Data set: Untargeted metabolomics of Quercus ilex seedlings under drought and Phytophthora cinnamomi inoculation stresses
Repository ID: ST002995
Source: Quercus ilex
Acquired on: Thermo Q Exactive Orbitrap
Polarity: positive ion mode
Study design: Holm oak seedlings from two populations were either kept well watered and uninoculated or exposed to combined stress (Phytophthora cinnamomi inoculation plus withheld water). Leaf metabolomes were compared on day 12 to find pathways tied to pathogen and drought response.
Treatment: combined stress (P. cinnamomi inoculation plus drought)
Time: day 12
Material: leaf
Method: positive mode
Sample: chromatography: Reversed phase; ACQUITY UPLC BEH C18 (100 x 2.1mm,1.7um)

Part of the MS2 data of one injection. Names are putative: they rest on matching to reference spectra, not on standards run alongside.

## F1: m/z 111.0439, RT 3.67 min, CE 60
strong (>30%): 55.054 [C4H7+ (C2O2 lost)] 65.039 [C5H5+ (CH2O2 lost)] 78.997 83.049 [C5H7O+ (CO lost)] 97.008 111.044 [precursor]
medium (5-30%): 53.039 [C4H5+ (C2H2O2 lost)] 55.018 [C3H3O+ (C3H4O lost)] 60.987 67.054 [C5H7+ (CO2 lost)] 69.034 [C4H5O+ (C2H2O lost)] 70.029 78.993 91.054 93.013 93.070 95.013 [C5H3O2+ (CH4 lost)] 105.044
-> The ion is C6H7O2+. Possibly formed in the source.

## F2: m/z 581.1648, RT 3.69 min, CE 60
strong (>30%): 123.044 [C7H7O2+] 139.039 [C7H7O3+]
medium (5-30%): 65.039 [C5H5+] 68.997 [C3HO2+] 91.054 [C7H7+] 111.044 [C6H7O2+] 119.049 [C8H7O+] 147.044 [C9H7O2+] 163.039 [C9H7O3+] 273.077
weak (<5%): 95.049 135.044 140.043 151.039 165.055 [C9H9O3+] 189.055 252.781 285.078
-> The ion is C30H29O12+. Likely class: Flavonoids.

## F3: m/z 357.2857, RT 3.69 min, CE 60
strong (>30%): 114.091 [C6H12NO+] 357.286 [precursor]
medium (5-30%): 69.070 [C5H9+] 79.054 [C6H7+] 96.081 [C6H10N+] 97.065 [C6H9O+] 113.107 [C6H13N2+] 131.118 [C6H15N2O+] 227.175 [C12H23N2O2+] 244.202 [C12H26N3O2+] 340.259 [C18H34N3O3+ (NH3 lost)]
weak (<5%): 71.086 72.081 209.165 [C12H21N2O+] 226.191 322.250 339.276
-> Ion C18H37N4O3+, likely [M+H]+ of C18H36N4O3; structure open.
Candidates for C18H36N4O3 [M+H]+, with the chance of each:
NCCCCCC(=O)NCCCCCC(=O)NCCCCCC(N)=O (in silico): 0.21
something else: 0.79

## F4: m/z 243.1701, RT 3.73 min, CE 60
strong (>30%): 114.091 [C6H12NO+]
medium (5-30%): 67.054 [C5H7+] 79.054 [C6H7+] 85.065 [C5H9O+]
weak (<5%): 65.039 69.070 96.081 [C6H10N+] 131.118
-> Ion C12H23N2O3+, likely [M+H]+ of C12H22N2O3; structure open.

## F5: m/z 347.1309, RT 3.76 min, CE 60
strong (>30%): 185.078 [C7H14NaO4+] 301.126 [C12H22NaO7+ (CH2O2 lost)] 347.131 [precursor]
medium (5-30%): 69.034 [C4H5O+] 81.034 [C5H5O+] 85.028 [C4H5O2+] 153.018 [C7H5O4+] 167.068 [C7H12NaO3+] 185.042 [C6H10NaO5+] 203.053 [C6H12NaO6+] 272.103 285.131 [C12H22NaO6+ (CH2O3 lost)]
weak (<5%): 79.018 [C5H3O+] 97.028 [C5H5O2+] 123.044 [C7H7O2+] 153.029 197.059 258.089
-> Ion C13H24NaO9+, likely [M+Na]+ of C13H24O9; structure open.
Candidates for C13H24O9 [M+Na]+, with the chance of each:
O=C(O)C(O)CCCCCOC1OC(CO)C(O)C(O)C1O (in silico): 0.11
something else: 0.89

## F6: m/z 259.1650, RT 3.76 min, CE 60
strong (>30%): 114.091 [C6H12NO+]
medium (5-30%): 55.054 [C4H7+] 69.070 [C5H9+] 79.054 [C6H7+] 83.049 [C5H7O+] 96.081 [C6H10N+] 224.128 [C12H18NO3+ (H2O + NH3 lost)]
weak (<5%): 71.085 72.081 [C4H10N+] 97.065 101.059 111.044 [C6H7O2+] 131.118 206.118 241.155 [C12H21N2O3+ (H2O lost)]
-> Ion C12H23N2O4+, likely [M+H]+ of C12H22N2O4; structure open.

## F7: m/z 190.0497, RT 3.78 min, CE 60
strong (>30%): 162.055 [C9H8NO2+ (CO lost)]
medium (5-30%): 89.038 [C7H5+] 116.049 [C8H6N+ (C2H2O3 lost)] 190.050 [precursor]
weak (<5%): 144.044 [C9H6NO+ (CH2O2 lost)]
-> Putatively Kynurenic acid (C10H7NO3, [M+H]+): O=C(O)c1cc(O)c2ccccc2n1. Class: Quinolines and derivatives.

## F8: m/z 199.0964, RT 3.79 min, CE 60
strong (>30%): 79.054 [C6H7+] 91.054 [C7H7+] 93.070 [C7H9+] 95.049 [C6H7O+] 105.045 121.065 [C8H9O+ (C2H6O3 lost)] 139.075 [C8H11O2+ (C2H4O2 lost)] 167.070 [C9H11O3+ (CH4O lost)]
medium (5-30%): 55.018 [C3H3O+] 67.054 [C5H7+] 77.038 [C6H5+] 81.070 [C6H9+] 103.054 [C8H7+ (C2H8O4 lost)] 123.080 [C8H11O+ (C2H4O3 lost)] 149.060 [C9H9O2+ (CH6O2 lost)]
weak (<5%): 97.065 [C6H9O+] 107.049 111.081 [C7H11O+ (C3H4O3 lost)]
-> Ion C10H15O4+, likely [M+H]+ of C10H14O4; structure open.

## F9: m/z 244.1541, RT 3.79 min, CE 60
strong (>30%): 114.091 115.095 167.070 [C9H11O3+ (C3H11NO lost)]
medium (5-30%): 67.054 [C5H7+] 68.058 79.054 [C6H7+] 81.070 [C6H9+] 91.054 [C7H7+] 93.070 [C7H9+] 95.049 [C6H7O+] 105.045 121.065 [C8H9O+] 123.081 [C8H11O+] 139.075 [C8H11O2+] 149.059 [C9H9O2+ (C3H13NO2 lost)] 184.930 199.096 [C10H15O4+ (C2H7N lost)]
weak (<5%): 115.088
-> The ion is C12H22NO4+.

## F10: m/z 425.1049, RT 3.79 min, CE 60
strong (>30%): 425.105 [precursor]
medium (5-30%): 249.073 [C11H14NaO5+] 291.084 [C13H16NaO6+]
weak (<5%): 70.953 99.855 173.934 185.128 199.021 [C6H8NaO6+] 385.162
-> Ion C17H22NaO11+, likely [M+Na]+ of C17H22O11; structure open.

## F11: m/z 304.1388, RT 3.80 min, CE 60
strong (>30%): 69.070 [C5H9+] 85.028 [C4H5O2+] 97.028 [C5H5O2+] 142.086 [C7H12NO2+] 184.097 [C9H14NO3+]
medium (5-30%): 57.034 [C3H5O+] 60.044 [C2H6NO+] 69.033 [C4H5O+] 71.085 [C5H11+] 81.033 [C5H5O+] 96.081 [C6H10N+] 97.065 [C6H9O+] 109.028 [C6H5O2+] 114.091 [C6H12NO+] 127.039 [C6H7O3+] 137.060 [C8H9O2+] 138.063 208.097 [C11H14NO3+ (C2H8O4 lost)]
-> The ion is C13H22NO7+.

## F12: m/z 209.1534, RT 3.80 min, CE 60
strong (>30%): 55.054 [C4H7+] 83.049 [C5H7O+] 93.070 [C7H9+] 95.049 [C6H7O+] 107.049 [C7H7O+] 121.101 [C9H13+ (C4H8O2 lost)] 167.143 [C11H19O+ (C2H2O lost)]
medium (5-30%): 67.054 [C5H7+] 79.054 [C6H7+] 81.070 [C6H9+] 83.085 [C6H11+] 91.054 [C7H7+] 105.070 [C8H9+] 107.085 [C8H11+] 109.065 [C7H9O+] 133.101 [C10H13+ (C3H8O2 lost)] 151.112 [C10H15O+ (C3H6O lost)] 209.153 [precursor]
-> The ion is C13H21O2+.

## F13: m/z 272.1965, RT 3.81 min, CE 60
strong (>30%): 114.091 [C6H12NO+]
medium (5-30%): 69.070 [C5H9+] 79.054 [C6H7+] 96.081 [C6H10N+]
weak (<5%): 97.065 131.118 142.086 152.062 153.070 181.064 227.175 244.202
-> Ion C13H26N3O3+, likely [M+H]+ of C13H25N3O3; structure open.
Candidates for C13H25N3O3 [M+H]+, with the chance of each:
NC(=O)CCCCCNC(=O)CCCCCNC=O (in silico): 0.12
something else: 0.88

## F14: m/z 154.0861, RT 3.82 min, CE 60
strong (>30%): 55.935 81.070 [C6H9+ (C2H3NO2 lost)] 91.054 [C7H7+ (CH5NO2 lost)] 93.057 [C6H7N+•] 108.081 [C7H10N+ (CH2O2 lost)] 123.068 [C7H9NO+•] 124.076 [C7H10NO+ (CH2O lost)] 136.075 [C8H10NO+ (H2O lost)] 154.086 [precursor]
medium (5-30%): 58.065 [C3H8N+ (C5H4O2 lost)] 59.073 65.039 [C5H5+ (C3H7NO2 lost)] 79.054 [C6H7+ (C2H5NO2 lost)] 80.050 [C5H6N+ (C3H6O2 lost)] 82.065 [C5H8N+ (C3H4O2 lost)] 90.948 96.081 [C6H10N+ (C2H2O2 lost)] 122.060 [C7H8NO+ (CH4O lost)]
-> Ion C8H12NO2+, likely [M+H]+ of C8H11NO2; structure open.

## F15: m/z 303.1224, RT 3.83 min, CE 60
strong (>30%): 137.060 [C8H9O2+]
medium (5-30%): 66.046 69.070 [C5H9+] 85.028 [C4H5O2+] 94.041 [C6H6O+•] 122.036 [C7H6O2+•] 142.086 184.096
weak (<5%): 65.039 69.034 91.054 97.028 [C5H5O2+] 153.070
-> Ion C17H19O5+, likely [M+H]+ of C17H18O5; structure open.

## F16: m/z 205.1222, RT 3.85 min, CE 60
strong (>30%): 91.054 [C7H7+] 93.070 [C7H9+] 95.049 [C6H7O+] 105.045 121.065 [C8H9O+ (C5H8O lost)]
medium (5-30%): 55.934 77.038 [C6H5+] 103.054 [C8H7+] 205.122 [precursor]
weak (<5%): 79.054 105.070 114.972 119.085 128.950 129.070 154.941 159.117 172.952
-> The ion is C13H17O2+.

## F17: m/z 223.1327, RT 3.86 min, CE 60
strong (>30%): 91.054 [C7H7+] 93.070 [C7H9+] 95.049 [C6H7O+] 105.045 121.065 [C8H9O+]
medium (5-30%): 67.054 [C5H7+] 69.033 [C4H5O+] 77.038 [C6H5+] 79.054 [C6H7+] 81.070 [C6H9+] 83.049 [C5H7O+] 103.054 [C8H7+] 105.070 [C8H9+] 107.085 [C8H11+] 119.086 [C9H11+] 121.101 [C9H13+] 149.096 [C10H13O+ (C3H6O2 lost)] 159.117 [C12H15+ (CH2O2 + H2O lost)]
-> The ion is C13H19O3+.

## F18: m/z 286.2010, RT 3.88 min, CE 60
strong (>30%): 96.081 [C6H10N+] 114.091 [C6H12NO+]
medium (5-30%): 55.054 [C4H7+] 57.030 69.070 [C5H9+] 74.908 79.054 [C6H7+] 93.017 [C2H5O4+] 93.070 [C7H9+] 102.035 [C7H4N+] 111.918 142.086 [C7H12NO2+] 224.127 [C12H18NO3+ (C3H10O lost)]
-> The ion is C15H28NO4+.

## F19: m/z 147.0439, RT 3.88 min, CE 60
strong (>30%): 65.038 [C5H5+ (C4H2O2 lost)] 91.054 [C7H7+ (C2O2 lost)] 119.049 [C8H7O+ (CO lost)] 147.044 [precursor]
medium (5-30%): 69.033
weak (<5%): 55.054 83.049 105.070 119.085
-> The ion is C9H7O2+.

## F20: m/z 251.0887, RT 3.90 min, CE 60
strong (>30%): 59.049 [C3H7O+] 91.054 [C7H7+] 97.119 115.055 [C9H7+] 186.928 251.089 [precursor]
-> The ion is C11H16NaO5+. Likely class: Phenols. This ion alone may not settle the call.

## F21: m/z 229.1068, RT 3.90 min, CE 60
strong (>30%): 167.070 [C9H11O3+ (C2H6O2 lost)]
medium (5-30%): 78.046 [C6H6+•] 91.054 [C7H7+] 95.049 [C6H7O+] 122.036 123.044 [C7H7O2+] 124.052 151.039 [C8H7O3+ (C3H10O2 lost)]
weak (<5%): 69.034 77.039 79.054 94.041 103.054 105.045 106.042 107.049 152.047 181.086
-> Ion C11H17O5+, likely [M+H]+ of C11H16O5; structure open. Likely class: Phenols.
Candidates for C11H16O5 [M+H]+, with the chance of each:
3-(4-hydroxy-3,5-dimethoxyphenyl)propane-1,2-diol, COc1cc(CC(O)CO)cc(OC)c1O: 0.49
something else: 0.51

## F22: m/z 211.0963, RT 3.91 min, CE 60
strong (>30%): 167.070 [C9H11O3+ (C2H4O lost)]
medium (5-30%): 78.046 [C6H6+•] 91.054 [C7H7+] 95.049 [C6H7O+] 103.055 [C8H7+] 105.045 106.041 122.036 123.044 [C7H7O2+ (C4H8O2 lost)] 124.052 137.060 [C8H9O2+ (C3H6O2 lost)] 151.039 [C8H7O3+ (C3H8O lost)] 193.086 [C11H13O3+ (H2O lost)]
weak (<5%): 67.054 79.054 94.041 105.034 [C7H5O+] 109.101
-> Ion C11H15O4+, likely [M+H]+ of C11H14O4; structure open. Likely class: Phenols.

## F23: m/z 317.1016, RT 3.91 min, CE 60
strong (>30%): 69.033 [C4H5O+] 123.044 [C7H7O2+] 165.055 [C9H9O3+]
medium (5-30%): 91.054 [C7H7+] 95.049 [C6H7O+] 119.049 [C8H7O+] 147.044 [C9H7O2+] 207.065 317.103 [precursor]
weak (<5%): 65.039 [C5H5+] 68.997 [C3HO2+] 77.039 [C6H5+] 79.054 [C6H7+] 105.044 137.060 [C8H9O2+] 141.054 153.055 [C8H9O3+] 161.059 [C10H9O2+]
-> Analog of 3`,4,4`,5,7-Pentahydroxyflavan (Oc1cc(O)c2c(c1)OC(c1ccc(O)c(O)c1)CC2O); mass difference +26.0157, +C2H2. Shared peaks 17, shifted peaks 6. Formula C17H16O6, [M+H]+. Probably C2H2 more (two carbons and a double bond); the site is not known. Treat the relationship as a lead only.

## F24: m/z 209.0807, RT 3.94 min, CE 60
strong (>30%): 55.054 [C4H7+] 65.039 [C5H5+] 78.046 [C6H6+•] 79.054 [C6H7+] 83.049 [C5H7O+] 83.085 91.054 [C7H7+] 93.070 [C7H9+] 95.049 [C6H7O+] 105.045 106.041 [C7H6O+•] 107.086 [C8H11+] 121.065 [C8H9O+ (C3H4O3 lost)] 121.101 [C9H13+ (C2O4 lost)] 149.060 [C9H9O2+ (C2H4O2 lost)] 151.112 167.143 177.055 [C10H9O3+ (CH4O lost)]
-> The ion is C11H13O4+.

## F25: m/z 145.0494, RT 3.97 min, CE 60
strong (>30%): 69.033 [C4H5O+ (C2H4O3 lost)] 71.049 [C4H7O+ (C2H2O3 lost)] 85.028 [C4H5O2+ (C2H4O2 lost)] 99.044 [C5H7O2+ (CH2O2 lost)] 127.039 [C6H7O3+ (H2O lost)] 145.049 [precursor]
medium (5-30%): 53.039 [C4H5+ (C2H4O4 lost)] 55.018 [C3H3O+ (C3H6O3 lost)] 57.034 [C3H5O+ (C3H4O3 lost)] 62.929 71.013 [C3H3O2+ (C3H6O2 lost)] 81.034 [C5H5O+ (CH2O2 + H2O lost)] 81.070 84.960 85.065 97.029 [C5H5O2+ (CH4O2 lost)] 121.966 130.982
-> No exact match. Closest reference: Monomethyl glutaric acid, COC(=O)CCCC(=O)O ([M+H-H2O]+ 129.0546), shifted by +15.9949 (+O). 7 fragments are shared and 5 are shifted. That gives C6H9O4+. The formula is firmer than the structure.

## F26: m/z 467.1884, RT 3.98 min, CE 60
strong (>30%): 467.189 [precursor]
medium (5-30%): 449.178 [C21H30NaO9+ (H2O lost)]
weak (<5%): 51.907 51.910 153.018 [C7H5O4+] 203.052 [C6H12NaO6+] 210.936 287.126 [C15H20NaO4+] 305.135 [C15H22NaO5+] 347.138 450.180 463.277
-> Ion C21H32NaO10+, likely [M+Na]+ of C21H32O10; structure open.

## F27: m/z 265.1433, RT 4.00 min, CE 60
strong (>30%): 79.054 [C6H7+] 91.054 [C7H7+] 93.070 [C7H9+] 95.049 [C6H7O+] 105.070 [C8H9+] 119.086 [C9H11+] 121.065 [C8H9O+] 129.070 [C10H9+] 131.086 [C10H11+] 135.080 [C9H11O+] 175.075 [C11H11O2+ (C4H10O2 lost)]
medium (5-30%): 67.054 [C5H7+] 115.054 [C9H7+] 117.070 [C9H9+] 147.081 [C10H11O+] 159.080 [C11H11O+] 159.117 [C12H15+] 187.112 [C13H15O+ (C2H6O3 lost)]
-> The ion is C15H21O4+.

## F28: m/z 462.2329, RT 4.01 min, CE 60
strong (>30%): 67.054 [C5H7+] 69.033 [C4H5O+] 91.054 [C7H7+] 95.049 [C6H7O+] 105.070 [C8H9+] 119.085 [C9H11+] 131.086 [C10H11+] 135.081 [C9H11O+] 247.133 [C15H19O3+] 265.143 [C15H21O4+]
medium (5-30%): 79.054 [C6H7+] 85.028 [C4H5O2+] 93.070 [C7H9+] 121.065 [C8H9O+] 145.102 [C11H13+] 161.096 [C11H13O+] 175.075 [C11H11O2+] 203.107 [C13H15O2+]
-> Ion C21H36NO10+, likely [M+NH4]+ of C21H32O10; structure open.

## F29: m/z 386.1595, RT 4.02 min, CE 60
strong (>30%): 70.065 [C4H8N+] 177.055 [C10H9O3+]
medium (5-30%): 68.997 [C3HO2+] 91.054 [C7H7+] 119.049 [C8H7O+] 121.065 [C8H9O+] 123.044 [C7H7O2+] 147.044 [C9H7O2+] 149.060 [C9H9O2+] 329.102 [C18H17O6+ (C3H7N lost)]
weak (<5%): 79.054 95.049 [C6H7O+] 103.054 105.045 107.049 135.044 165.055 386.159 [precursor]
-> Level 4: C21H24NO6+.
